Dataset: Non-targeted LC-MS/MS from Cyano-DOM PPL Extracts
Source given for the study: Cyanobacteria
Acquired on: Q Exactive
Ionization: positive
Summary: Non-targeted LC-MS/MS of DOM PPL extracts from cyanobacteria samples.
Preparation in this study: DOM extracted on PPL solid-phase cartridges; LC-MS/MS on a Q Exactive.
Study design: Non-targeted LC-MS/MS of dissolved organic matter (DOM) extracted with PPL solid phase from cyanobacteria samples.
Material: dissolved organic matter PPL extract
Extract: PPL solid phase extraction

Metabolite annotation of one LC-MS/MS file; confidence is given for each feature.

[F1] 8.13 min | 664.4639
89.060  100.0 <C4H9O2+>, 133.086  63.5 <C6H13O3+>, 57.070  51.8 <C4H9+>, 277.216  33.8 <C18H29O2+>, 233.190  27.1, 177.112  21.9 <C8H17O4+>, 87.044  19.3 <C4H7O2+>, 664.464  17.7 <precursor>, 647.437  17.4 <C34H63O11+>, 121.065  17.4 <C8H9O+>, 165.091  12.9 <C10H13O2+>, 147.080  11.6 <C10H11O+>, 131.070  8.2 <C6H11O3+>, 321.243  7.0 <C20H33O3+>, 221.138  5.2 <C10H21O5+>, 209.117  4.8 <C12H17O3+>, 175.097  4.7 <C8H15O4+>, 535.310  4.5
Result: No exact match. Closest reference: Nonoxynol-9, CCCCCCCCCc1ccc(OCCOCCOCCOCCOCCOCCOCCOCCOCCO)cc1 ([M+NH4]+ 634.4525), shifted by +30.0106 (+CH2O). 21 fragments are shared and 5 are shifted. Likely C34H62O11, observed as [M+NH4]+. Treat the relationship as a lead only.

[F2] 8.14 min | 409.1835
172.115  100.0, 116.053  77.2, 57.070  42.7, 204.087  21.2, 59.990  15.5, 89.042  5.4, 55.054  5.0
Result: Not annotated.

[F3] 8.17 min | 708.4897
89.060  100.0 <C4H9O2+>, 133.086  62.8 <C6H13O3+>, 57.070  50.4 <C4H9+>, 277.216  31.1 <C18H29O2+>, 233.190  25.0 <C16H25O+>, 87.044  22.5 <C4H7O2+>, 177.112  20.4 <C8H17O4+>, 121.065  16.4 <C8H9O+>, 708.489  15.2 <precursor>, 147.080  11.4 <C10H11O+>, 691.462  10.8 <C36H67O12+>, 165.091  10.7 <C10H13O2+>, 131.070  8.4 <C6H11O3+>, 321.243  6.2 <C20H33O3+>, 175.096  5.7 <C8H15O4+>, 221.138  5.2 <C10H21O5+>, 149.096  4.7 <C10H13O+>
Result: Ion C36H70NO12+, likely [M+NH4]+ of C36H66O12; structure open.
Chance of each structure for C36H66O12 [M+NH4]+: Octoxynol-11, CC(C)(C)CC(C)(C)c1ccc(OCCOCCOCCOCCOCCOCCOCCOCCOCCOCCOCCO)cc1 (62%); CCCCCCCCc1ccc(OCCOCCOCCOCCOCCOCCOCCOCCOCCOCCOCCO)cc1 (3%); something else (35%)

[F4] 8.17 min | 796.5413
89.060  100.0 <C4H9O2+>, 133.086  60.2 <C6H13O3+>, 57.070  45.1 <C4H9+>, 277.216  28.4 <C18H29O2+>, 87.044  27.8 <C4H7O2+>, 233.190  25.1 <C16H25O+>, 177.112  20.0 <C8H17O4+>, 796.542  16.3 <precursor>, 121.065  14.2 <C8H9O+>, 147.080  11.0 <C10H11O+>, 779.515  9.9 <C40H75O14+>, 131.070  9.8 <C6H11O3+>, 165.091  7.9 <C10H13O2+>, 175.097  6.4 <C8H15O4+>, 321.243  5.3 <C20H33O3+>, 149.096  5.1 <C10H13O+>, 221.139  4.5 <C10H21O5+>
Result: Ion C40H78NO14+, likely [M+NH4]+ of C40H74O14; structure open. Class: Benzene and substituted derivatives.
Chance of each structure for C40H74O14 [M+NH4]+: Triton X-100.13, CC(C)(C)CC(C)(C)c1ccc(OCCOCCOCCOCCOCCOCCOCCOCCOCCOCCOCCOCCOCCO)cc1 (48%); CCCCCCCCc1ccc(OCCOCCOCCOCCOCCOCCOCCOCCOCCOCCOCCOCCOCCO)cc1 (15%); something else (37%)

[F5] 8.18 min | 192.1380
192.138  100.0 <precursor>, 133.065  49.1 <C9H9O+>, 58.065  13.7 <C3H8N+>, 105.070  9.3 <C8H9+>, 128.019  4.2
Result: Ion formula C12H18NO+; adduct and structure open.
Chance of each structure for C12H18NO [M]+: (4-acetylphenyl)methyl-trimethylazanium, CC(=O)c1ccc(C[N+](C)(C)C)cc1 (30%); something else (70%)

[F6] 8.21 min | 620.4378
89.060  100.0 <C4H9O2+>, 133.086  65.7 <C6H13O3+>, 57.070  50.0 <C4H9+>, 277.216  32.7 <C18H29O2+>, 233.190  25.7 <C16H25O+>, 121.065  21.7 <C8H9O+>, 177.112  21.0 <C8H17O4+>, 603.409  18.9 <C32H59O10+>, 87.044  17.2 <C4H7O2+>, 165.091  15.6 <C10H13O2+>, 620.437  14.2 <precursor>, 147.080  11.3 <C10H11O+>, 321.242  7.4 <C20H33O3+>, 491.284  7.0 <C24H43O10+>, 131.070  6.6 <C6H11O3+>, 209.117  5.6 <C12H17O3+>, 221.138  4.7 <C10H21O5+>, 149.096  4.1 <C10H13O+>
Result: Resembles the [M+NH4]+ spectrum of Nonoxynol-9 (CCCCCCCCCc1ccc(OCCOCCOCCOCCOCCOCCOCCOCCOCCO)cc1, m/z 634.4525); the precursor differs by -CH2. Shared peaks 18, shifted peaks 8. Likely C32H58O10, observed as [M+NH4]+. Suggests one CH2 fewer (demethylated form or lower homolog).

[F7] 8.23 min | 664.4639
89.060  100.0 <C4H9O2+>, 133.086  65.1 <C6H13O3+>, 57.070  54.3 <C4H9+>, 277.216  33.8 <C18H29O2+>, 233.190  29.6, 177.112  21.0 <C8H17O4+>, 87.044  19.7 <C4H7O2+>, 121.065  18.0 <C8H9O+>, 647.438  16.7 <C34H63O11+>, 664.464  15.7 <precursor>, 165.091  13.1 <C10H13O2+>, 147.081  12.2 <C10H11O+>, 131.070  7.7 <C6H11O3+>, 321.243  6.7 <C20H33O3+>, 175.096  5.0 <C8H15O4+>, 221.139  4.9 <C10H21O5+>, 149.096  4.6 <C10H13O+>, 535.309  4.5
Result: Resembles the [M+NH4]+ spectrum of Nonoxynol-9 (CCCCCCCCCc1ccc(OCCOCCOCCOCCOCCOCCOCCOCCOCCO)cc1, m/z 634.4525); the precursor differs by +CH2O. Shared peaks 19, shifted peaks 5. So [M+NH4]+ of C34H62O11. The formula is firmer than the structure.

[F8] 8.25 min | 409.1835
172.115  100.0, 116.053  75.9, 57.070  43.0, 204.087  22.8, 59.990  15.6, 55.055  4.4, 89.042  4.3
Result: No annotation.

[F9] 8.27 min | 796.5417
89.060  100.0 <C4H9O2+>, 133.086  60.6 <C6H13O3+>, 57.070  42.2 <C4H9+>, 277.216  27.5 <C18H29O2+>, 87.044  26.5 <C4H7O2+>, 233.190  23.9 <C16H25O+>, 177.112  20.4 <C8H17O4+>, 796.542  15.7 <precursor>, 121.065  14.6 <C8H9O+>, 147.080  10.5 <C10H11O+>, 131.070  10.1 <C6H11O3+>, 779.515  7.8 <C40H75O14+>, 165.091  7.8 <C10H13O2+>, 175.097  7.2 <C8H15O4+>, 321.243  5.5 <C20H33O3+>, 149.096  4.3 <C10H13O+>, 221.139  4.0 <C10H21O5+>
Result: Ion C40H78NO14+, likely [M+NH4]+ of C40H74O14; structure open.
Chance of each structure for C40H74O14 [M+NH4]+: Triton X-100.13, CC(C)(C)CC(C)(C)c1ccc(OCCOCCOCCOCCOCCOCCOCCOCCOCCOCCOCCOCCOCCO)cc1 (48%); CCCCCCCCc1ccc(OCCOCCOCCOCCOCCOCCOCCOCCOCCOCCOCCOCCOCCO)cc1 (15%); something else (37%)

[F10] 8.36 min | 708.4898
89.060  100.0 <C4H9O2+>, 133.086  65.2 <C6H13O3+>, 57.070  49.1 <C4H9+>, 277.216  33.8 <C18H29O2+>, 233.190  26.9 <C16H25O+>, 87.044  22.0 <C4H7O2+>, 177.112  20.9 <C8H17O4+>, 708.490  17.4 <precursor>, 121.065  16.8 <C8H9O+>, 691.463  12.2 <C36H67O12+>, 147.080  11.2 <C10H11O+>, 165.091  11.1 <C10H13O2+>, 131.070  8.9 <C6H11O3+>, 321.243  7.2 <C20H33O3+>, 175.097  5.3 <C8H15O4+>, 221.139  4.5 <C10H21O5+>, 149.096  4.1 <C10H13O+>
Result: Ion C36H70NO12+, likely [M+NH4]+ of C36H66O12; structure open.
Chance of each structure for C36H66O12 [M+NH4]+: Octoxynol-11, CC(C)(C)CC(C)(C)c1ccc(OCCOCCOCCOCCOCCOCCOCCOCCOCCOCCOCCO)cc1 (62%); CCCCCCCCc1ccc(OCCOCCOCCOCCOCCOCCOCCOCCOCCOCCOCCO)cc1 (3%); something else (35%)

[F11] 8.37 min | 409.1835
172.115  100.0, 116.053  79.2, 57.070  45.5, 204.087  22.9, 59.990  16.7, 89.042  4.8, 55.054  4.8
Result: No annotation.

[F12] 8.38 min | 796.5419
89.060  100.0 <C4H9O2+>, 133.086  64.5 <C6H13O3+>, 57.070  44.2 <C4H9+>, 277.216  28.1 <C18H29O2+>, 87.044  27.6 <C4H7O2+>, 233.190  25.6 <C16H25O+>, 177.112  21.9 <C8H17O4+>, 796.541  16.5 <precursor>, 121.065  14.3 <C8H9O+>, 147.080  10.7 <C10H11O+>, 131.070  10.3 <C6H11O3+>, 779.514  8.8 <C40H75O14+>, 165.091  8.6 <C10H13O2+>, 175.097  7.2 <C8H15O4+>, 321.243  5.4 <C20H33O3+>, 221.138  4.8 <C10H21O5+>, 149.096  4.1 <C10H13O+>
Result: Ion C40H78NO14+, likely [M+NH4]+ of C40H74O14; structure open. Class: Benzene and substituted derivatives.
Chance of each structure for C40H74O14 [M+NH4]+: Triton X-100.13, CC(C)(C)CC(C)(C)c1ccc(OCCOCCOCCOCCOCCOCCOCCOCCOCCOCCOCCOCCOCCO)cc1 (48%); CCCCCCCCc1ccc(OCCOCCOCCOCCOCCOCCOCCOCCOCCOCCOCCOCCOCCO)cc1 (15%); something else (37%)

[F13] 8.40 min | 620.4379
89.060  100.0 <C4H9O2+>, 133.086  69.1 <C6H13O3+>, 57.070  51.3 <C4H9+>, 277.216  37.6 <C18H29O2+>, 233.190  26.7 <C16H25O+>, 603.410  24.4 <C32H59O10+>, 177.112  20.6 <C8H17O4+>, 121.065  20.3 <C8H9O+>, 620.437  17.6 <precursor>, 87.044  15.9 <C4H7O2+>, 165.091  15.8 <C10H13O2+>, 147.080  10.5 <C10H11O+>, 491.284  9.5 <C24H43O10+>, 321.243  9.2 <C20H33O3+>, 131.070  6.9 <C6H11O3+>, 209.117  6.1 <C12H17O3+>, 221.138  5.2 <C10H21O5+>
Result: Level 3: related to the [M+NH4]+ ion of Nonoxynol-9, CCCCCCCCCc1ccc(OCCOCCOCCOCCOCCOCCOCCOCCOCCO)cc1, with -CH2 (-14.0157 Da). 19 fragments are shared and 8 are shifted. Formula C32H58O10, [M+NH4]+. Reads as one CH2 fewer (demethylated form or lower homolog).

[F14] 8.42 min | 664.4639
89.060  100.0 <C4H9O2+>, 133.086  64.4 <C6H13O3+>, 57.070  50.4 <C4H9+>, 277.216  37.1 <C18H29O2+>, 233.190  26.0, 177.112  21.7 <C8H17O4+>, 87.044  19.1 <C4H7O2+>, 121.065  18.2 <C8H9O+>, 664.464  17.8 <precursor>, 647.437  17.8 <C34H63O11+>, 165.091  12.2 <C10H13O2+>, 147.080  11.3 <C10H11O+>, 131.070  8.1 <C6H11O3+>, 321.243  6.7 <C20H33O3+>, 221.139  5.3 <C10H21O5+>, 535.310  5.2, 175.097  4.9 <C8H15O4+>, 149.096  4.6 <C10H13O+>
Result: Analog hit: Nonoxynol-9 | CCCCCCCCCc1ccc(OCCOCCOCCOCCOCCOCCOCCOCCOCCO)cc1 | [M+NH4]+ | delta +30.0106 | +CH2O. (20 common, 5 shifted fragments) Likely C34H62O11, observed as [M+NH4]+. Treat the relationship as a lead only.

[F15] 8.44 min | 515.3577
89.060  100.0, 130.159  96.8, 57.070  68.5 <C4H9+>, 133.086  58.2, 121.065  36.6 <C8H9O+>, 277.216  32.1 <C18H29O2+>, 172.115  27.8, 233.190  24.9 <C16H25O+>, 165.091  24.8 <C10H13O2+>, 74.096  22.3, 116.053  21.3, 177.112  14.3, 403.233  12.1 <C20H35O8+>, 147.081  11.8 <C10H11O+>, 87.044  10.1 <C4H7O2+>, 209.117  8.8 <C12H17O3+>, 405.161  7.2, 128.143  5.1
Result: Ion formula C28H51O8+; adduct and structure open. Another ion of the same compound would help confirm this.

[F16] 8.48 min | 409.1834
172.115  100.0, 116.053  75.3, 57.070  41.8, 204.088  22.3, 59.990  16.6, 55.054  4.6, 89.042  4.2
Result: Unassigned.

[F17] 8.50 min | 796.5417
89.060  100.0 <C4H9O2+>, 133.086  63.2 <C6H13O3+>, 57.070  44.4 <C4H9+>, 277.216  29.2 <C18H29O2+>, 87.044  26.9 <C4H7O2+>, 233.190  25.5 <C16H25O+>, 177.112  20.6 <C8H17O4+>, 121.065  14.8 <C8H9O+>, 796.542  13.6 <precursor>, 131.070  10.1 <C6H11O3+>, 147.080  10.1 <C10H11O+>, 165.091  7.8 <C10H13O2+>, 779.515  7.6 <C40H75O14+>, 175.097  6.0 <C8H15O4+>, 321.243  5.5 <C20H33O3+>, 149.096  5.0 <C10H13O+>, 221.138  4.5 <C10H21O5+>, 259.206  4.1 <C18H27O+>
Result: Ion C40H78NO14+, likely [M+NH4]+ of C40H74O14; structure open.
Chance of each structure for C40H74O14 [M+NH4]+: Triton X-100.13, CC(C)(C)CC(C)(C)c1ccc(OCCOCCOCCOCCOCCOCCOCCOCCOCCOCCOCCOCCOCCO)cc1 (48%); CCCCCCCCc1ccc(OCCOCCOCCOCCOCCOCCOCCOCCOCCOCCOCCOCCOCCO)cc1 (15%); something else (37%)

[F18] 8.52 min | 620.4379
89.060  100.0 <C4H9O2+>, 133.086  68.1 <C6H13O3+>, 57.070  51.9 <C4H9+>, 277.216  36.2 <C18H29O2+>, 233.190  27.7 <C16H25O+>, 603.410  26.2 <C32H59O10+>, 177.112  24.2 <C8H17O4+>, 121.065  21.1 <C8H9O+>, 620.438  20.3 <precursor>, 165.091  15.9 <C10H13O2+>, 87.044  15.7 <C4H7O2+>, 147.080  11.0 <C10H11O+>, 491.284  9.4 <C24H43O10+>, 321.243  7.6 <C20H33O3+>, 131.070  6.1 <C6H11O3+>, 209.117  5.9 <C12H17O3+>, 221.138  5.7 <C10H21O5+>, 149.096  4.5 <C10H13O+>
Result: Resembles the [M+NH4]+ spectrum of Nonoxynol-9 (CCCCCCCCCc1ccc(OCCOCCOCCOCCOCCOCCOCCOCCOCCO)cc1, m/z 634.4525); the precursor differs by -CH2. (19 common, 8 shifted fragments) So [M+NH4]+ of C32H58O10. Probably one CH2 fewer (demethylated form or lower homolog); the site is not known. Treat the relationship as a lead only.

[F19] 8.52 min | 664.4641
89.060  100.0 <C4H9O2+>, 133.086  65.6 <C6H13O3+>, 57.070  50.0 <C4H9+>, 277.216  35.1 <C18H29O2+>, 233.190  27.1, 177.112  23.1 <C8H17O4+>, 647.437  18.5 <C34H63O11+>, 87.044  18.1 <C4H7O2+>, 121.065  17.6 <C8H9O+>, 664.464  17.6 <precursor>, 165.091  13.6 <C10H13O2+>, 147.080  11.7 <C10H11O+>, 131.070  8.5 <C6H11O3+>, 321.243  7.5 <C20H33O3+>, 535.310  5.5, 221.139  5.4 <C10H21O5+>, 175.096  5.0 <C8H15O4+>, 209.117  4.3 <C12H17O3+>
Result: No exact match. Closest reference: Nonoxynol-9, CCCCCCCCCc1ccc(OCCOCCOCCOCCOCCOCCOCCOCCOCCO)cc1 ([M+NH4]+ 634.4525), shifted by +30.0106 (+CH2O). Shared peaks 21, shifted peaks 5. Ion C34H66NO11+, neutral C34H62O11. The link is tentative.

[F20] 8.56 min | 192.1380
192.138  100.0 <precursor>, 133.065  49.1 <C9H9O+>, 58.065  12.5 <C3H8N+>, 105.070  9.0 <C8H9+>, 128.019  4.5
Result: Ion formula C12H18NO+; adduct and structure open.
Chance of each structure for C12H18NO [M]+: (4-acetylphenyl)methyl-trimethylazanium, CC(=O)c1ccc(C[N+](C)(C)C)cc1 (30%); something else (70%)

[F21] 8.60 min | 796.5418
89.060  100.0 <C4H9O2+>, 133.086  62.1 <C6H13O3+>, 57.070  44.8 <C4H9+>, 277.216  29.4 <C18H29O2+>, 87.044  25.9 <C4H7O2+>, 233.190  25.2 <C16H25O+>, 177.112  21.0 <C8H17O4+>, 796.541  16.4 <precursor>, 121.065  14.3 <C8H9O+>, 147.080  11.5 <C10H11O+>, 131.070  10.7 <C6H11O3+>, 779.514  8.9 <C40H75O14+>, 165.091  8.4 <C10H13O2+>, 175.097  7.2 <C8H15O4+>, 321.242  5.3 <C20H33O3+>, 149.096  4.8 <C10H13O+>, 221.138  4.3 <C10H21O5+>
Result: Ion C40H78NO14+, likely [M+NH4]+ of C40H74O14; structure open.
Chance of each structure for C40H74O14 [M+NH4]+: Triton X-100.13, CC(C)(C)CC(C)(C)c1ccc(OCCOCCOCCOCCOCCOCCOCCOCCOCCOCCOCCOCCOCCO)cc1 (48%); CCCCCCCCc1ccc(OCCOCCOCCOCCOCCOCCOCCOCCOCCOCCOCCOCCOCCO)cc1 (15%); something else (37%)

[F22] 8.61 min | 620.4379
89.060  100.0 <C4H9O2+>, 133.086  67.5 <C6H13O3+>, 57.070  52.1 <C4H9+>, 277.216  36.0 <C18H29O2+>, 233.190  26.8 <C16H25O+>, 603.410  23.6 <C32H59O10+>, 121.065  21.2 <C8H9O+>, 177.112  20.6 <C8H17O4+>, 620.437  16.8 <precursor>, 87.044  16.5 <C4H7O2+>, 165.091  14.4 <C10H13O2+>, 147.080  12.4 <C10H11O+>, 321.242  8.4 <C20H33O3+>, 491.284  7.6 <C24H43O10+>, 131.070  7.0 <C6H11O3+>, 209.117  5.8 <C12H17O3+>, 221.138  4.9 <C10H21O5+>
Result: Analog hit: Nonoxynol-9 | CCCCCCCCCc1ccc(OCCOCCOCCOCCOCCOCCOCCOCCOCCO)cc1 | [M+NH4]+ | delta -14.0157 | -CH2. 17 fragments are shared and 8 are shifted. Formula C32H58O10, [M+NH4]+. Likely change: one CH2 fewer (demethylated form or lower homolog). The formula is firmer than the structure.

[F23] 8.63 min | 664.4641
89.060  100.0 <C4H9O2+>, 133.086  66.1 <C6H13O3+>, 57.070  50.4 <C4H9+>, 277.216  35.2 <C18H29O2+>, 233.190  25.8, 177.112  22.2 <C8H17O4+>, 87.044  19.1 <C4H7O2+>, 664.463  18.7 <precursor>, 647.437  18.4 <C34H63O11+>, 121.065  18.3 <C8H9O+>, 165.091  12.6 <C10H13O2+>, 147.080  11.2 <C10H11O+>, 321.242  8.0 <C20H33O3+>, 131.070  7.9 <C6H11O3+>, 175.097  4.9 <C8H15O4+>, 221.139  4.9 <C10H21O5+>, 535.311  4.7, 209.117  4.3 <C12H17O3+>
Result: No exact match. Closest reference: Nonoxynol-9, CCCCCCCCCc1ccc(OCCOCCOCCOCCOCCOCCOCCOCCOCCO)cc1 ([M+NH4]+ 634.4525), shifted by +30.0106 (+CH2O). (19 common, 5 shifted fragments) So [M+NH4]+ of C34H62O11. The link is tentative.

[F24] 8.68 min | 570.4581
89.060  100.0 <C4H9O2+>, 133.086  67.8 <C6H13O3+>, 227.201  63.1 <C14H27O2+>, 57.070  31.3 <C4H9+>, 71.086  30.1 <C5H11+>, 177.112  23.1 <C8H17O4+>, 85.101  21.3 <C6H13+>, 130.159  17.3, 74.096  16.8, 553.431  16.0 <C29H61O9+>, 371.228  14.0 <C16H35O9+>, 570.457  11.5 <precursor>, 117.091  5.4 <C6H13O2+>, 87.044  5.4 <C4H7O2+>, 73.065  4.8 <C4H9O+>, 99.117  4.7 <C7H15+>, 221.138  4.5 <C10H21O5+>
Result: Ion formula C29H64NO9+; adduct and structure open. Class: Organooxygen compounds.

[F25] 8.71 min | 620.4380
89.060  100.0 <C4H9O2+>, 133.086  63.8 <C6H13O3+>, 57.070  53.5 <C4H9+>, 277.216  35.0 <C18H29O2+>, 233.190  27.8 <C16H25O+>, 603.410  23.9 <C32H59O10+>, 177.112  22.5 <C8H17O4+>, 121.065  20.3 <C8H9O+>, 620.437  18.5 <precursor>, 87.044  17.7 <C4H7O2+>, 165.091  15.1 <C10H13O2+>, 147.080  11.4 <C10H11O+>, 491.284  8.5 <C24H43O10+>, 321.243  8.4 <C20H33O3+>, 131.070  6.2 <C6H11O3+>, 209.117  6.1 <C12H17O3+>, 221.139  5.5 <C10H21O5+>, 149.096  4.2 <C10H13O+>
Result: Level 3: related to the [M+NH4]+ ion of Nonoxynol-9, CCCCCCCCCc1ccc(OCCOCCOCCOCCOCCOCCOCCOCCOCCO)cc1, with -CH2 (-14.0157 Da). (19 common, 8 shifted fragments) That gives C32H58O10 ([M+NH4]+). Most simply one CH2 fewer (demethylated form or lower homolog), position undetermined.

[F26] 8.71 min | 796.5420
89.060  100.0 <C4H9O2+>, 133.086  65.1 <C6H13O3+>, 57.070  46.0 <C4H9+>, 277.216  28.5 <C18H29O2+>, 87.044  27.8 <C4H7O2+>, 233.190  26.4 <C16H25O+>, 177.112  21.4 <C8H17O4+>, 796.541  16.4 <precursor>, 121.065  14.2 <C8H9O+>, 147.080  12.0 <C10H11O+>, 131.070  10.9 <C6H11O3+>, 165.091  8.5 <C10H13O2+>, 779.515  8.0 <C40H75O14+>, 175.097  6.7 <C8H15O4+>, 321.243  5.9 <C20H33O3+>, 149.096  5.0 <C10H13O+>, 221.138  4.2 <C10H21O5+>
Result: Ion C40H78NO14+, likely [M+NH4]+ of C40H74O14; structure open. Class: Benzene and substituted derivatives.
Chance of each structure for C40H74O14 [M+NH4]+: Triton X-100.13, CC(C)(C)CC(C)(C)c1ccc(OCCOCCOCCOCCOCCOCCOCCOCCOCCOCCOCCOCCOCCO)cc1 (48%); CCCCCCCCc1ccc(OCCOCCOCCOCCOCCOCCOCCOCCOCCOCCOCCOCCOCCO)cc1 (15%); something else (37%)

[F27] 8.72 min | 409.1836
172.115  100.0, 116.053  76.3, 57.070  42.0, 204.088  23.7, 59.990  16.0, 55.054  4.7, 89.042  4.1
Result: No confident match or formula.

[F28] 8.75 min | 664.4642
89.060  100.0 <C4H9O2+>, 133.086  62.7 <C6H13O3+>, 57.070  50.3 <C4H9+>, 277.216  34.5 <C18H29O2+>, 233.190  26.4, 177.112  21.3 <C8H17O4+>, 87.044  18.9 <C4H7O2+>, 121.065  17.8 <C8H9O+>, 664.464  17.7 <precursor>, 647.437  17.2 <C34H63O11+>, 165.091  12.3 <C10H13O2+>, 147.080  11.6 <C10H11O+>, 321.243  7.5 <C20H33O3+>, 131.070  7.4 <C6H11O3+>, 221.138  5.2 <C10H21O5+>, 149.096  4.4 <C10H13O+>, 209.117  4.3 <C12H17O3+>, 535.311  4.3
Result: Level 3: related to the [M+NH4]+ ion of Nonoxynol-9, CCCCCCCCCc1ccc(OCCOCCOCCOCCOCCOCCOCCOCCOCCO)cc1, with +CH2O (+30.0106 Da). 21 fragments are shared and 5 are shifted. Formula C34H62O11, [M+NH4]+. The formula is firmer than the structure.

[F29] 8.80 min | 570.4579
89.060  100.0 <C4H9O2+>, 133.086  65.6 <C6H13O3+>, 71.086  32.1 <C5H11+>, 57.070  30.3 <C4H9+>, 85.101  22.9 <C6H13+>, 177.112  22.9 <C8H17O4+>, 130.159  20.5, 74.096  18.0, 553.430  16.2 <C29H61O9+>, 570.457  14.7 <precursor>, 371.228  13.9 <C16H35O9+>, 227.201  7.7 <C14H27O2+>, 117.091  5.5 <C6H13O2+>, 73.065  5.0 <C4H9O+>, 87.044  4.4 <C4H7O2+>, 221.139  4.4 <C10H21O5+>, 99.117  4.3 <C7H15+>
Result: Ion formula C29H64NO9+; adduct and structure open. Class: Organooxygen compounds.
